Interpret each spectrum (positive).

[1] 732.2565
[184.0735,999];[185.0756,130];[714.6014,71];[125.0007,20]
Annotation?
No confident match or formula. RT = 412 s

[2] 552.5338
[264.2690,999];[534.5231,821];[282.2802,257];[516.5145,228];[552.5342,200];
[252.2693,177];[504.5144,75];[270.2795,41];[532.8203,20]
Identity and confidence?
Head-group and chain ions give ceramide: Cer 18:1;O2/17:0, C35H69NO3, [M+H]+. RT = 430 s.
Fragment ions: m/z 552.5342 C35H70NO3+ (precursor) | m/z 534.5231 C35H68NO2+ (loss of H2O) | m/z 516.5145 C35H66NO+ (loss of 2 H2O) | m/z 504.5144 C34H66NO+ (loss of CH4O2) | m/z 282.2802 C18H36NO+ | m/z 270.2795 C17H36NO+ | m/z 264.2690 C18H34N+ | m/z 252.2693 C17H34N+

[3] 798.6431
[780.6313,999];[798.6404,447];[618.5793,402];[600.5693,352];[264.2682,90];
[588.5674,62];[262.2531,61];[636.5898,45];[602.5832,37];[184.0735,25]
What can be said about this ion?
Ion C46H88NO9+, likely [M+H]+ of C46H87NO9; structure open. Likely class: Sphingolipids. Confidence 0.99. RT = 439 s.
Fragment ions: m/z 798.6404 C46H88NO9+ (precursor) | m/z 780.6313 C46H86NO8+ (loss of H2O) | m/z 636.5898 C40H78NO4+ | m/z 618.5793 C40H76NO3+ | m/z 264.2682 C18H34N+ | m/z 262.2531 C18H32N+

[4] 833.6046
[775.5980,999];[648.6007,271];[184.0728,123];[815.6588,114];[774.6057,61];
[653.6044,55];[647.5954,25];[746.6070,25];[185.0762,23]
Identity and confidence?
No confident match or formula. RT = 440 s

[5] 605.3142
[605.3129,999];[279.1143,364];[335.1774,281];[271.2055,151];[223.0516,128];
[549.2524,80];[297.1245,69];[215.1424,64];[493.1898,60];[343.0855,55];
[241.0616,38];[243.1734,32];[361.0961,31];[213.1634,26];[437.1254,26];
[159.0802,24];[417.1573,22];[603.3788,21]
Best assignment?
C33H50O6P2, [M+H]+: Bis (2,4-di-tert-butylphenyl) pentaerythritol diphosphite or an isomer (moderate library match). c1c(C(C)(C)C)ccc(OP2OCC3(COP(Oc4ccc(C(C)(C)C)cc4C(C)(C)C)OC3)CO2)c1C(C)(C)C. RT = 440 s.
Fragment ions: m/z 605.3129 C33H51O6P2+ (precursor) | m/z 271.2055 C19H27O+ | m/z 243.1734 C17H23O+ | m/z 215.1424 C15H19O+ | m/z 213.1634 C16H21+ | m/z 159.0802 C11H11O+

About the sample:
Organism or sample type: Mus musculus
Time: 36 weeks of age
Treatment: control diet
Genotype: db/+ heterozygote
Strain: BL6 (C57BL/6J)
Material: sciatic nerve
Method: QTOF positive mode
Project: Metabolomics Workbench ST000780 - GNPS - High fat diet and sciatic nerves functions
